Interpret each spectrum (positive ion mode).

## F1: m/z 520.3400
- low: 185.0790, 502.3254, 503.3291, 129.1023, 329.0773, 166.0582, 461.7164, 466.4615, 258.1286, 350.1624, 483.2280, 166.1138, 345.1162
- mid: 125.0004 [C2H6O4P+], 86.0948
- high: 104.1080
- top: 520.3397 [C26H51NO7P+ (precursor)], 184.0730 [C5H15NO4P+]
Annotation: lysophosphatidylcholine; LPC 18:2; C26H50NO7P; [M+H]+. It comes off at 5.9 min.

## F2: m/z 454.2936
- low: 216.0624 [C5H15NO6P+], 437.2844, 283.2820, 315.2791
- mid: 436.2819 [C21H43NO6P+ (loss of H2O)], 282.2798, 393.2418
- high: 454.2933 [C21H45NO7P+ (precursor)], 314.2772
- top: 313.2748
Annotation: Level 3: LPE 16:0 | C21H44NO7P | [M+H]+. It comes off at 5.9 min.

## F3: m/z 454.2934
- low: 155.0091, 283.2823, 394.2404, 315.2810
- mid: 314.2789, 436.2816 [C21H43NO6P+ (loss of H2O)], 282.2797 [C18H36NO+], 393.2424, 437.2847, 216.0634 [C5H15NO6P+]
- high: 454.2929 [C21H45NO7P+ (precursor)]
- top: 313.2742 [C19H37O3+]
Annotation: LPE 16:0, C21H44NO7P, [M+H]+; lysophosphatidylethanolamine by its class-specific fragments. It comes off at 5.9 min.

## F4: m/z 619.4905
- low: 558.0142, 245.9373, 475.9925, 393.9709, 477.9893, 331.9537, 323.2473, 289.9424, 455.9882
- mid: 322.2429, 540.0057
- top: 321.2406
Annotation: Ion formula C36H68NaO6+; adduct and structure open. (p = 0.90). It comes off at 6.0 min.

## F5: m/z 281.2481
- mid: 133.1008 [C10H13+], 165.1277 [C11H17O+], 147.1164 [C11H15+], 281.2480 [C18H33O2+ (precursor)], 81.0690 [C6H9+], 151.1118 [C10H15O+], 109.1009 [C8H13+], 123.1170 [C9H15+], 175.1484
- high: 111.1165 [C8H15+], 95.0854 [C7H11+], 125.1323 [C9H17+], 264.2409, 179.1434 [C12H19O+]
- top: 263.2372 [C18H31O+ (loss of H2O)], 245.2266 [C18H29+ (loss of 2 H2O)], 97.1008 [C7H13+], 83.0848 [C6H11+]
Annotation: Ion formula C18H33O2+; adduct and structure open. Likely class: Fatty Acyls. (p = 1.00). It comes off at 6.0 min.

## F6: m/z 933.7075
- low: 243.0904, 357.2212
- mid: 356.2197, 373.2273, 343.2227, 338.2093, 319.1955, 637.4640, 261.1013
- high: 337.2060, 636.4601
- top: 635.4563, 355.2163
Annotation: Unknown. It comes off at 6.0 min.

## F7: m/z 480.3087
- low: 463.2870, 120.9671, 447.1271, 271.9463
- mid: 308.3043, 419.2556 [C21H40O6P+ (loss of C2H7NO)], 478.2931, 198.0530 [C5H13NO5P+], 310.3127, 445.0638, 375.1697, 420.2610, 341.2990, 455.1371
- high: 340.2916, 462.2954 [C23H45NO6P+ (loss of H2O)]
- top: 339.2886 [C21H39O3+], 480.3080 [C23H47NO7P+ (precursor)]
Annotation: LPE 18:1, C23H46NO7P, [M+H]+; lysophosphatidylethanolamine by its class-specific fragments. It comes off at 6.1 min.

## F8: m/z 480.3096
- low: 370.7303, 127.1122 [C8H15O+], 261.1685, 338.2666, 478.2901
- mid: 308.2930 [C20H38NO+], 463.2971, 216.0641, 309.3000, 155.0078, 198.0544, 337.1238, 419.2528 [C21H40O6P+ (loss of C2H7NO)], 356.2314
- high: 340.2931, 462.2968 [C23H45NO6P+ (loss of H2O)]
- top: 339.2911, 480.3085 [C23H47NO7P+ (precursor)]
Annotation: Lipid: LPE 18:1 (C23H46NO7P, [M+H]+). It comes off at 6.1 min.

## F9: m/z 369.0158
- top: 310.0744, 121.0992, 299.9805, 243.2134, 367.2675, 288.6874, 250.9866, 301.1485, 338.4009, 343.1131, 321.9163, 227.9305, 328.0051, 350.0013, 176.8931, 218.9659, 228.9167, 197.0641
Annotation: Unknown. It comes off at 6.1 min.

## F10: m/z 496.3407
- low: 173.0160, 258.1111, 107.9671, 313.2346, 81.0690, 327.1997, 83.0816, 322.3485, 143.1421
- mid: 313.2712, 124.9982, 86.0972, 185.0773, 478.3302 [C24H49NO6P+ (loss of H2O)]
- high: 104.1068 [C5H14NO+]
- top: 184.0736 [C5H15NO4P+], 496.3423 [C24H51NO7P+ (precursor)]
Annotation: LPC 16:0, C24H50NO7P, [M+H]+; lysophosphatidylcholine by its class-specific fragments. The spectrum gives chain length, not branching or attachment site. It comes off at 6.1 min.

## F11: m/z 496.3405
- low: 105.1088, 86.0967 [C5H12N+], 124.9995 [C2H6O4P+], 258.1137, 185.0763, 184.0395, 313.2682, 106.0509, 494.3569, 109.1036
- mid: 478.3268 [C24H49NO6P+ (loss of H2O)]
- high: 104.1061 [C5H14NO+]
- top: 496.3406 [C24H51NO7P+ (precursor)], 184.0729 [C5H15NO4P+]
Annotation: Lipid: LPC 16:0 (C24H50NO7P, [M+H]+). It comes off at 6.1 min.

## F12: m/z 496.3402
- low: 478.3339, 124.9999 [C2H6O4P+], 185.0782, 313.2737, 105.1105, 86.0950
- high: 104.1066 [C5H14NO+]
- top: 496.3399 [C24H51NO7P+ (precursor)], 184.0737 [C5H15NO4P+]
Annotation: LPC 16:0, C24H50NO7P, [M+H]+; lysophosphatidylcholine by its class-specific fragments. It comes off at 6.1 min.

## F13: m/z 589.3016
- mid: 302.1568, 304.1689 [C21H22NO+], 466.2232, 300.1391, 464.2192 [C31H30NO3+], 104.1096, 179.0930 [C8H11N4O+], 586.0524, 559.0261, 240.1208, 242.1332 [C7H20N3O6+], 181.1014 [C14H13+], 467.2464, 171.1017 [C9H15O3+]
- high: 303.1707 [C17H23N2O3+], 180.1012 [C10H14NO2+]
- top: 301.1547 [C17H21N2O3+], 299.1387 [C17H19N2O3+]
Annotation: Ion C33H41N4O6+, likely [M+H]+ of C33H40N4O6; structure open. Likely class: Tetrapyrroles and derivatives. (p = 0.94). It comes off at 6.2 min.
Chance of each structure for C33H40N4O6 [M+H]+: C=CC1=C(C)C(Cc2[nH]c(Cc3[nH]c(CC4NC(=O)C(C)=C4C=C)c(C)c3CCC(=O)O)c(CCC(=O)O)c2C)NC1=O (30%) | other (70%)

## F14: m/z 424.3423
- low: 107.0883, 303.1945, 351.1827, 229.1584 [C16H21O+], 255.0085, 263.2445, 111.0808 [C7H11O+], 285.9498, 81.0640, 128.1136, 332.2179, 195.1111, 373.2677, 93.0717, 154.0830
- mid: 139.1113 [C9H15O+]
- high: 85.0274 [C4H5O2+]
- top: 424.3400 [C25H46NO4+ (precursor)]
Annotation: Ion formula C25H46NO4+; adduct and structure open. Likely class: Fatty Acyls. (p = 0.94). It comes off at 6.2 min.

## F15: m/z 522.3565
- low: 520.2821, 241.0758
- mid: 185.0777, 520.3324, 302.0253, 83.0840, 341.3036 [C21H41O3+], 378.8775, 381.1742, 497.3093, 185.0559 [C5H14O5P+], 363.2623, 448.2236, 450.1564, 518.2166
- high: 104.1051
- top: 522.3550 [C26H53NO7P+ (precursor)], 184.0745 [C12H10NO+]
Annotation: Ion formula C26H53NO7P+; adduct and structure open. (p = 0.99). It comes off at 6.3 min.

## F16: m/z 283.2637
- high: 135.1169 [C10H15+], 139.1115 [C9H15O+], 153.1276 [C10H17O+], 149.1324 [C11H17+], 83.0849 [C6H11+], 97.1007 [C7H13+], 85.1004 [C6H13+], 121.1008 [C9H13+], 167.1432 [C11H19O+], 125.0959 [C8H13O+], 95.0850 [C7H11+], 163.1478, 181.1587 [C12H21O+], 177.1643, 266.2563, 81.0696 [C6H9+]
- top: 265.2530 [C18H33O+ (loss of H2O)], 247.2425 [C18H31+ (loss of 2 H2O)]
Annotation: Ion formula C18H35O2+; adduct and structure open. (p = 1.00). It comes off at 6.3 min.

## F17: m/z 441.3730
- mid: 247.2058 [C17H27O+], 95.0851 [C7H11+], 163.1484 [C12H19+], 215.1786 [C16H23+], 233.1898 [C16H25O+], 135.1173 [C10H15+], 193.1570, 175.1485 [C13H19+], 229.1947 [C17H25+], 217.1955 [C16H25+], 189.1637 [C14H21+], 161.1315 [C12H17+], 201.1657
- high: 203.1797 [C15H23+], 221.1897 [C15H25O+], 424.3641
- top: 441.3733 [C30H49O2+ (precursor)], 423.3617 [C30H47O+ (loss of H2O)]
Annotation: Ion formula C30H49O2+; adduct and structure open. Likely class: Prenol lipids. (p = 1.00). It comes off at 6.5 min.

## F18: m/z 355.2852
- mid: 109.1014 [C8H13+], 355.2849 [C21H39O4+ (precursor)], 81.0704 [C6H9+], 264.2413, 338.2777, 123.1167 [C9H15+], 121.0998, 165.1648, 246.2281, 163.1475 [C12H19+], 179.1784 [C13H23+], 83.0854 [C6H11+], 133.1014 [C10H13+], 149.1333
- high: 95.0848 [C7H11+]
- top: 263.2373 [C18H31O+ (loss of C3H8O3)], 337.2746, 245.2276
Annotation: Lipid MG 18:2 (C21H38O4, [M+H]+), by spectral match. It comes off at 6.7 min.

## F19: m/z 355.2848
- mid: 264.2415, 109.1002 [C8H13+], 81.0694 [C6H9+], 123.1175 [C9H15+], 246.2309, 355.2859 [C21H39O4+ (precursor)], 151.1497, 149.1325 [C11H17+], 121.1007 [C9H13+], 165.1635 [C12H21+], 137.1323 [C10H17+], 179.1797 [C13H23+], 163.1483 [C12H19+], 161.1322 [C12H17+]
- high: 337.2740 [C21H37O3+ (loss of H2O)], 95.0849 [C7H11+]
- top: 263.2372 [C18H31O+ (loss of C3H8O3)], 245.2269 [C18H29+]
Annotation: C21H38O4, seen as [M+H]+: MG 18:2. Class: monoacylglycerol. It comes off at 6.8 min.

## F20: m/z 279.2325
- low: 261.2206 [C18H29O+ (loss of H2O)], 151.1490, 209.1532 [C13H21O2+ (loss of C5H10)], 121.1017 [C9H13+], 181.1247, 179.1441, 147.1182, 237.1859, 243.2125, 195.1405, 133.0983
- mid: 137.1322 [C10H17+], 223.1713
- high: 95.0851 [C7H11+], 123.1169 [C9H15+], 109.1006 [C8H13+], 81.0691 [C6H9+]
- top: 279.2326 [C18H31O2+ (precursor)]
Annotation: Ion formula C18H31O2+; adduct and structure open. (p = 1.00). It comes off at 6.8 min.

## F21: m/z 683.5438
- low: 515.3987, 350.7612, 355.2720, 515.9012, 231.1449, 351.2640
- mid: 350.2585
- high: 354.2687
- top: 353.2672 [C21H37O4+]
Annotation: Ion formula C38H76NaO8+; adduct and structure open. (p = 0.99). It comes off at 6.9 min.

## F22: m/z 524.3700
- low: 106.0507, 453.3079, 522.3622, 166.0763, 173.0181, 329.2048, 195.0678, 506.3615 [C26H53NO6P+ (loss of H2O)]
- mid: 341.3053 [C21H41O3+], 125.0003 [C2H6O4P+], 185.0784, 86.0986, 184.1041, 342.3067, 155.0108 [C3H8O5P+]
- high: 104.1056
- top: 524.3713 [C26H55NO7P+ (precursor)], 184.0724 [C5H15NO4P+]
Annotation: Fragments are those of a lysophosphatidylcholine. Mass fits LPC 18:0, C26H54NO7P, as [M+H]+. It comes off at 7.0 min.

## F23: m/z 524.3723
- low: 105.1100, 506.3672, 142.0244, 88.0386, 342.3068, 143.0130, 166.0636, 186.0826, 507.3658, 86.0952, 106.0495
- mid: 341.3096, 124.9995 [C2H6O4P+]
- high: 104.1068 [C5H14NO+]
- top: 184.0732 [C5H15NO4P+], 524.3719 [C26H55NO7P+ (precursor)]
Annotation: lysophosphatidylcholine; LPC 18:0; C26H54NO7P; [M+H]+. It comes off at 7.0 min.

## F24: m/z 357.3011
- mid: 135.1158 [C10H15+], 111.0794 [C7H11O+], 97.1007 [C7H13+], 165.1638 [C12H21+], 111.1155, 81.0681, 283.2637 [C18H35O2+ (loss of C3H6O2)], 149.1309, 151.1486 [C11H19+], 340.2949
- high: 247.2405 [C18H31+], 83.0841, 121.1013 [C9H13+], 266.2587, 357.2998 [C21H41O4+ (precursor)], 95.0844 [C7H11+]
- top: 265.2525 [C18H33O+ (loss of C3H8O3)], 339.2891 [C21H39O3+ (loss of H2O)]
Annotation: C21H40O4, [M+H]+: MG 18:1 or an isomer (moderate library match). It comes off at 7.1 min.

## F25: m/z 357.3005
- mid: 121.1011 [C9H13+], 83.0846 [C6H11+], 95.0852 [C7H11+], 266.2574, 340.2942, 97.1012 [C7H13+], 109.1002 [C8H13+], 81.0691 [C6H9+], 357.2996 [C21H41O4+ (precursor)], 149.1323 [C11H17+], 111.1158 [C8H15+], 151.1478 [C11H19+], 283.2661, 248.2471
- high: 247.2424 [C18H31+], 135.1168 [C10H15+]
- top: 265.2527 [C18H33O+ (loss of C3H8O3)], 339.2899 [C21H39O3+ (loss of H2O)]
Annotation: [M+H]+ of MG 18:1, C21H40O4; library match, given at the level the spectrum supports. It comes off at 7.2 min.

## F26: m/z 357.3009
- low: 95.0861 [C7H11+]
- mid: 266.2575, 357.3006 [C21H41O4+ (precursor)], 121.1006 [C9H13+], 283.2610, 340.2942, 97.1009 [C7H13+], 83.0843, 149.1319 [C11H17+], 135.1171 [C10H15+], 81.0687 [C6H9+], 165.1645, 109.1011 [C8H13+], 248.2463, 123.1176
- high: 247.2416 [C18H31+]
- top: 265.2528 [C18H33O+ (loss of C3H8O3)], 339.2882 [C21H39O3+ (loss of H2O)]
Annotation: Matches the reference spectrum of MG 18:1: C21H40O4, ion [M+H]+. It comes off at 7.2 min.

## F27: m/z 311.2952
- mid: 266.2561, 149.1319 [C11H17+], 248.2451, 163.1484 [C12H19+], 95.0846 [C7H11+], 81.0691 [C6H9+], 111.1162 [C8H15+], 97.0645 [C6H9O+], 109.1009 [C8H13+], 123.1168 [C9H15+], 125.0959 [C8H13O+]
- high: 97.1008 [C7H13+], 135.1167 [C10H15+], 83.0849 [C6H11+], 121.1010 [C9H13+]
- top: 265.2529 [C18H33O+ (loss of C2H6O)], 311.2946 [C20H39O2+ (precursor)], 247.2419 [C18H31+ (loss of C2H8O2)]
Annotation: [M+H]+ of FA 18:1 ethyl ester, C20H38O2; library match, given at the level the spectrum supports. It comes off at 7.5 min.

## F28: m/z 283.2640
- high: 97.1006 [C7H13+], 163.1487, 149.1331 [C11H17+], 111.0795 [C7H11O+], 135.1159 [C10H15+], 177.1646, 181.1611, 195.1748 [C13H23O+ (loss of C5H12O)], 83.0847 [C6H11+], 85.1005 [C6H13+], 125.0969, 139.1106 [C9H15O+], 81.0691 [C6H9+], 266.2558, 248.2448, 95.0857 [C7H11+]
- top: 247.2420 [C18H31+ (loss of 2 H2O)], 265.2529 [C18H33O+ (loss of H2O)]
Annotation: Ion formula C18H35O2+; adduct and structure open. (p = 1.00). It comes off at 7.6 min.

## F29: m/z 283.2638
- high: 135.1165 [C10H15+], 139.1108 [C9H15O+], 149.1333, 121.1010 [C9H13+], 95.0855 [C7H11+], 177.1633, 111.1177, 167.1418 [C11H19O+], 111.0800 [C7H11O+], 85.1018 [C6H13+], 153.1273 [C10H17O+], 163.1489, 97.0641 [C6H9O+], 125.0975
- top: 265.2527 [C18H33O+ (loss of H2O)], 247.2429, 83.0847 [C6H11+], 97.1000 [C7H13+]
Annotation: Ion formula C18H35O2+; adduct and structure open. (p = 1.00). It comes off at 7.6 min.

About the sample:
Source: Homo sapiens
Acquired on: impact
Study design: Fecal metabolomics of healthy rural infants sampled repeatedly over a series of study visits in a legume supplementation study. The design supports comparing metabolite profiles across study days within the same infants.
Material: feces
Clinical group: healthy
Method: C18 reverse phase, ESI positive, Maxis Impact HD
Extract: ethanol-water (9:1)
Time: day 2
Title: Malawi Legume Study
Repository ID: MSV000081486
